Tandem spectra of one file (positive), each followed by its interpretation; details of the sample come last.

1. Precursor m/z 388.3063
60.081 124 C3H10N+
85.029 999 C4H5O2+
144.104 56
145.052 90
388.306 597 C21H42NO5+ (precursor)
Identity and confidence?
Lipid: CAR 14:0;O (C21H41NO5, [M+H]+). The places of the oxygens and of any double bond are not determined. Retention time: 177 s.

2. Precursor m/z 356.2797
60.081 100 C3H10N+
85.028 999 C4H5O2+
86.033 40
97.102 45 C7H13+
297.205 85 C17H29O4+
356.280 483 C20H38NO4+ (precursor)
Annotation?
[M+H]+ of CAR 13:1, C20H37NO4 (rule-based lipid annotation). Double-bond position and branching are not determined. Retention time: 178 s.

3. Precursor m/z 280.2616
55.055 62 C4H7+
56.050 92 C3H6N+
67.055 84 C5H7+
69.070 105 C5H9+
81.070 136 C6H9+
95.086 115 C7H11+
109.103 63
250.253 93 C17H32N+
262.252 101 C18H32N+
280.263 999 C18H34NO+ (precursor)
Best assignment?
Ion formula C18H34NO+; adduct and structure open. Confidence 0.99. Retention time: 181 s.

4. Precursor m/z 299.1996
81.070 49 C6H9+
95.085 55 C7H11+
121.101 45 C9H13+
145.101 600 C11H13+
146.105 85
147.117 41 C11H15+
250.253 42
280.263 307
281.266 119
299.200 999 C20H27O2+ (precursor)
Which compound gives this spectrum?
Ion formula C20H27O2+; adduct and structure open. Confidence 1.00. Retention time: 182 s.
Candidates, with the chance of each: 0.24 CC(C)(O)c1ccc2c(c1)CCC1C(C)(C(=O)O)CCCC21C as [M+H-H2O]+ | 0.05 C=CCc1ccc2c(c1)CCC1C(C)(C(=O)O)CCCC21C as [M+H]+ | 0.04 3,4-didehydroretinoic acid, CC(C=CC1=C(C)C=CCC1(C)C)=CC=CC(C)=CC(=O)O as [M+H]+ | 0.67 not listed

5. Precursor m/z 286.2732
56.050 59 C3H6N+
57.070 46 C4H9+
81.070 59 C6H9+
95.087 58 C7H11+
100.076 71 C5H10NO+
238.253 83 C16H32N+
250.252 62 C17H32N+
268.263 999 C17H34NO+
269.267 238
286.273 167 C17H36NO2+ (precursor)
Identity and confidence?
Ion formula C17H36NO2+; adduct and structure open. Confidence 1.00. Retention time: 183 s.

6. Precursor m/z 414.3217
60.081 134 C3H10N+
85.028 999 C4H5O2+
95.086 84 C7H11+
119.086 731 C9H11+
120.090 50
144.103 45
145.052 70
414.321 585 C23H44NO5+ (precursor)
Which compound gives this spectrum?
[M+H]+ of CAR 16:1;O, C23H43NO5 (rule-based lipid annotation). Only the carbons, unsaturation and extra oxygens of the chain are known. Retention time: 185 s.

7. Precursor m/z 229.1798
57.034 322 C3H5O+
57.070 484 C4H9+
71.086 673 C5H11+
81.070 413 C6H9+
85.101 454 C6H13+
89.061 138
95.086 629 C7H11+
155.144 281 C10H19O+
173.157 157
229.180 999 C13H25O3+ (precursor)
Annotation?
Ion formula C13H25O3+; adduct and structure open. Confidence 1.00. Retention time: 185 s.

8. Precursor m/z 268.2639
57.071 180 C4H9+
69.070 232 C5H9+
71.086 113 C5H11+
81.071 116 C6H9+
83.086 141 C6H11+
95.086 160 C7H11+
238.257 104
239.084 162
254.104 195
268.263 999 C17H34NO+ (precursor)
What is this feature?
Ion formula C17H34NO+; adduct and structure open. Confidence 0.99. Possibly an in-source product of scan 5. Retention time: 186 s.

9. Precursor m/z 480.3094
60.082 42 C3H10N+
86.097 150 C5H12N+
104.107 545 C5H14NO+
125.001 51
184.074 999 C5H15NO4P+
185.080 73
Identity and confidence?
Fragments are those of a lysophosphatidylcholine. Mass fits LPC 15:1, C23H46NO7P, as [M+H]+. The chain is known only by its carbons and double bonds. Retention time: 186 s.

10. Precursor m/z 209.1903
69.070 397 C5H9+
83.086 339 C6H11+
95.085 514 C7H11+
109.101 290 C8H13+
121.101 272 C9H13+
125.096 367 C8H13O+
135.117 452 C10H15+
153.127 754 C10H17O+
191.180 297 C14H23+
209.190 999 C14H25O+ (precursor)
What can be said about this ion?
Ion formula C14H25O+; adduct and structure open. Confidence 1.00. Retention time: 186 s.

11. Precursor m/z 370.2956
60.081 125 C3H10N+
81.070 58 C6H9+
85.029 999 C4H5O2+
95.086 69 C7H11+
109.101 71 C8H13+
135.117 70 C10H15+
147.117 78 C11H15+
161.132 59 C12H17+
311.221 49 C18H31O4+
370.295 400 C21H40NO4+ (precursor)
Annotation?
Fragments are those of a acylcarnitine. Mass fits CAR 14:1, C21H39NO4, as [M+H]+. Retention time: 189 s.

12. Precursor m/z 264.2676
67.055 30 C5H7+
81.071 27 C6H9+
82.065 188 C5H8N+
93.071 35 C7H9+
95.086 29 C7H11+
96.082 32 C6H10N+
107.087 33
184.076 30
219.178 35
264.268 999 C18H34N+ (precursor)
Best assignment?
Ion formula C18H34N+; adduct and structure open. Confidence 0.96. Retention time: 189 s.

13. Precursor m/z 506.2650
86.096 224 C5H12N+
104.107 999 C5H14NO+
105.112 50
184.074 484
447.191 148 C19H37KO7P+
506.264 63 C22H46KNO7P+ (precursor)
What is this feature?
C22H46NO7P, seen as [M+K]+: LPC 14:0. Branching and the place of the chain on the backbone are not determined. Belongs to lysophosphatidylcholine. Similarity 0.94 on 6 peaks. Retention time: 191 s.

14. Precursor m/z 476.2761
62.060 548 C2H8NO+
81.070 326 C6H9+
86.097 264 C5H12N+
93.070 243 C7H9+
95.086 195 C7H11+
104.107 280 C5H14NO+
107.087 184
335.258 999 C21H35O3+
336.262 321
417.245 162
Identity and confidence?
Ion formula C23H43NO7P+; adduct and structure open. Likely class: Glycerophospholipids. Confidence 1.00. Retention time: 195 s.

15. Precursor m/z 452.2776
62.060 280 C2H8NO+
69.070 68 C5H9+
81.070 65 C6H9+
83.086 63 C6H11+
95.085 53 C7H11+
104.107 260
155.010 71 C3H8O5P+
280.263 80 C18H34NO+
311.257 999 C19H35O3+
312.261 239
What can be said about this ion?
Level 3: LPE 16:1 | C21H42NO7P | [M+H]+. Retention time: 196 s.

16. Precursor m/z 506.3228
86.096 193 C5H12N+
104.107 878 C5H14NO+
105.112 59
125.002 57
184.074 999 C5H15NO4P+
185.077 48
488.316 40 C25H47NO6P+
506.324 108 C25H49NO7P+ (precursor)
Best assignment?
Fragments are those of a lysophosphatidylcholine. Mass fits LPC 17:2, C25H48NO7P, as [M+H]+. Retention time: 197 s.

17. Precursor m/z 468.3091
60.082 51 C3H10N+
86.097 164 C5H12N+
104.107 777 C5H14NO+
125.002 54
184.074 999 C5H15NO4P+
185.080 54
450.306 60
468.309 154 C22H47NO7P+ (precursor)
What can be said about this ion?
Level 3: LPC 14:0 | C22H46NO7P | [M+H]+. Branching and the place of the chain on the backbone are not determined. Retention time: 198 s.

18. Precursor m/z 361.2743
67.055 999 C5H7+
79.054 764 C6H7+
81.070 903 C6H9+
91.054 949 C7H7+
93.070 941 C7H9+
95.086 923 C7H11+
105.070 639 C8H9+
119.086 842 C9H11+
133.101 477 C10H13+
361.274 502 C23H37O3+ (precursor)
Identity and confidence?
Ion formula C23H37O3+; adduct and structure open. Confidence 1.00. Retention time: 204 s.

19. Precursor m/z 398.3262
60.081 126 C3H10N+
85.028 999 C4H5O2+
86.032 48
398.326 369 C23H44NO4+ (precursor)
What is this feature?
Ion formula C23H44NO4+; adduct and structure open. Likely class: Fatty Acyls. Confidence 1.00. Retention time: 210 s.

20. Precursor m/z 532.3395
60.081 52 C3H10N+
86.096 212 C5H12N+
104.107 899 C5H14NO+
105.110 57
125.000 76 C2H6O4P+
184.073 999 C5H15NO4P+
185.077 54
532.340 81 C27H51NO7P+ (precursor)
Which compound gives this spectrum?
[M+H]+ of LPC 19:3, C27H50NO7P (rule-based lipid annotation). Retention time: 210 s.

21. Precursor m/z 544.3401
60.081 62 C3H10N+
86.096 222 C5H12N+
88.039 51 C3H6NO2+
104.107 880 C5H14NO+
105.110 48
125.000 83 C2H6O4P+
184.073 999 C5H15NO4P+
185.077 55
544.340 69 C28H51NO7P+ (precursor)
What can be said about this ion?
Lipid: LPC 20:4 (C28H50NO7P, [M+H]+). Retention time: 211 s.

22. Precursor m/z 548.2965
67.055 126 C5H7+
81.070 162 C6H9+
86.096 121 C5H12N+
93.070 97 C7H9+
95.085 153 C7H11+
184.073 999 C5H15NO4P+
185.077 265
186.078 78
363.289 585 C23H39O3+
364.292 176
What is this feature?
[M+H]+ of LPS 20:3, C26H46NO9P. Confidence 0.92. Retention time: 213 s.

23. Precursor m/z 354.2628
67.054 610 C5H7+
69.070 799 C5H9+
81.070 739 C6H9+
91.054 954 C7H7+
105.070 773 C8H9+
117.070 691 C9H9+
119.086 999 C9H11+
133.101 668 C10H13+
147.080 852 C10H11O+
165.091 862 C10H13O2+
What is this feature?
Likely formula C20H32O4 ([M+NH4]+, ion C20H36NO4+). Likely class: Fatty Acyls. Confidence 0.93. Retention time: 216 s.

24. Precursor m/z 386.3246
60.081 115 C3H10N+
85.028 999 C4H5O2+
86.032 55
327.252 60 C19H35O4+
386.326 394 C22H44NO4+ (precursor)
Which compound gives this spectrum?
Level 3: CAR 15:0 | C22H43NO4 | [M+H]+. Retention time: 217 s.

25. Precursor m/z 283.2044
171.117 232 C13H15+
181.101 184 C14H13+
183.117 283 C14H15+
199.148 373 C15H19+
223.148 744 C17H19+
224.151 175
242.284 297
265.194 953 C20H25+
266.198 277
283.205 999 C20H27O+ (precursor)
What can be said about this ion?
Ion formula C20H27O+; adduct and structure open. Confidence 1.00. Retention time: 223 s.

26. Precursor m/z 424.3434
60.081 147 C3H10N+
69.070 74 C5H9+
83.086 50 C6H11+
85.028 999 C4H5O2+
86.032 49
424.342 434 C25H46NO4+ (precursor)
What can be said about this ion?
Ion formula C25H46NO4+; adduct and structure open. Likely class: Fatty Acyls. Confidence 1.00. Retention time: 223 s.

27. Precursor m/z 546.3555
60.081 55 C3H10N+
86.096 206 C5H12N+
104.107 785 C5H14NO+
105.110 50
125.000 76 C2H6O4P+
184.073 999 C5H15NO4P+
185.077 59
546.355 55 C28H53NO7P+ (precursor)
Best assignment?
Level 3: LPC 20:3 | C28H52NO7P | [M+H]+. Retention time: 225 s.

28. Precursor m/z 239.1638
123.080 54 C8H11O+
179.143 999 C12H19O+
180.146 165
193.159 89 C13H21O+
239.164 339 C14H23O3+ (precursor)
What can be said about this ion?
Ion formula C14H23O3+; adduct and structure open. Confidence 1.00. Retention time: 225 s.

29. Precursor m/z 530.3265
67.055 204 C5H7+
79.054 102 C6H7+
81.070 211 C6H9+
91.054 101 C7H7+
93.070 164 C7H9+
95.085 170 C7H11+
104.107 95
107.085 96 C8H11+
389.305 999 C25H41O3+
390.308 344
Best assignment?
lysophosphatidylethanolamine; LPE 22:4; C27H48NO7P; [M+H]+. Retention time: 226 s.

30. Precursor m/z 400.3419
60.081 126 C3H10N+
85.028 999 C4H5O2+
86.032 47
341.268 41 C20H37O4+
400.342 327 C23H46NO4+ (precursor)
What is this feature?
Ion formula C23H46NO4+; adduct and structure open. Likely class: Fatty Acyls. Confidence 1.00. Retention time: 230 s.

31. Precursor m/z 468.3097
57.070 111 C4H9+
62.060 334 C2H8NO+
71.086 103 C5H11+
95.086 86 C7H11+
104.107 131 C5H14NO+
155.012 83
184.073 167 C5H15NO4P+
296.294 100 C19H38NO+
327.289 999 C20H39O3+
328.292 330
Annotation?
Ion formula C22H47NO7P+; adduct and structure open. Likely class: Glycerophospholipids. Confidence 1.00. Retention time: 232 s.

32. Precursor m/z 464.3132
81.070 102 C6H9+
84.081 99 C5H10N+
95.085 113 C7H11+
98.984 89 H4O4P+
292.299 999 C20H38N+
293.302 252
310.309 608 C20H40NO+
311.313 165
446.303 246 C23H45NO5P+
464.314 386 C23H47NO6P+ (precursor)
Identity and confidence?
Likely formula C23H46NO6P ([M+H]+, ion C23H47NO6P+). Likely class: Glycerophospholipids. Confidence 0.97. Retention time: 233 s.
Candidates for C23H46NO6P [M+H]+, with the chance of each: 0.13 CCCCCC=CCC=CCCCCCCCCNCCOP(=O)(O)OCC(O)CO (in silico) | 0.87 not listed

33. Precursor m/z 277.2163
71.086 999 C5H11+
81.070 631 C6H9+
93.070 738 C7H9+
95.086 715 C7H11+
99.080 731 C6H11O+
121.101 529 C9H13+
135.117 671 C10H15+
145.103 597
149.023 747
277.215 866 C18H29O2+ (precursor)
What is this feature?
Ion formula C18H29O2+; adduct and structure open. Confidence 1.00. Retention time: 237 s.

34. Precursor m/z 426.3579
60.081 137 C3H10N+
85.028 999 C4H5O2+
86.032 49
426.358 349 C25H48NO4+ (precursor)
What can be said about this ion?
Ion formula C25H48NO4+; adduct and structure open. Likely class: Fatty Acyls. Confidence 1.00. Retention time: 238 s.

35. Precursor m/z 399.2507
55.055 195 C4H7+
57.070 503 C4H9+
83.086 208 C6H11+
85.029 999 C4H5O2+
101.096 322 C6H13O+
143.011 129 C2H8O5P+
199.073 667 C6H16O5P+
299.161 248 C12H28O6P+
341.179 532
359.190 369
Annotation?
C18H39O7P, seen as [M+H]+; assigned to Tri(butoxyethyl)phosphate, CCCCOCCOP(=O)(OCCOCCCC)OCCOCCCC. Likely class: Organic phosphoric acids and derivatives. Confidence 0.90. Retention time: 239 s.
Candidates for C18H39O7P [M+H]+, with the chance of each: 0.90 Tri(butoxyethyl)phosphate, CCCCOCCOP(=O)(OCCOCCCC)OCCOCCCC | 0.10 not listed

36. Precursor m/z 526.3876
86.096 114 C5H12N+
104.107 999 C5H14NO+
105.110 64
184.074 155 C5H15NO4P+
526.387 131 C26H57NO7P+ (precursor)
Annotation?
Ion formula C26H57NO7P+; adduct and structure open. Likely class: Glycerophospholipids. Confidence 1.00. Retention time: 239 s.

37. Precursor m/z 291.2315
81.070 602 C6H9+
93.070 998 C7H9+
105.070 906 C8H9+
119.086 999 C9H11+
133.101 978 C10H13+
147.117 623 C11H15+
161.096 511 C11H13O+
175.112 558 C12H15O+
193.123 484 C12H17O2+
291.231 867 C19H31O2+ (precursor)
Annotation?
Ion formula C19H31O2+; adduct and structure open. Confidence 1.00. Retention time: 240 s.

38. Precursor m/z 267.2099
57.070 76 C4H9+
129.070 120 C10H9+
141.070 230 C11H9+
155.088 107
169.101 166 C13H13+
183.117 389 C14H15+
197.133 196 C15H17+
211.148 125 C16H19+
225.164 94 C17H21+
267.210 999 C20H27+ (precursor)
What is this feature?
Ion formula C20H27+; adduct and structure open. Confidence 0.98. Retention time: 241 s.

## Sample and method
Species: Mus musculus
Acquired on: Q-Exactive
Preparation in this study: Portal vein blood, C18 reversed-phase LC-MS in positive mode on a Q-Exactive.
Sample: material: portal vein blood; method: C18 reversed-phase, positive mode, Q-Exactive; medium: high-fat diet; genotype: LDLR knockout; treatment: air (control); latitude and longitude as deposited: 32.84 N, 117.26 W; time: 6 weeks
Dataset: Mouse Blood Metabolites
Keywords: Mouse, Blood
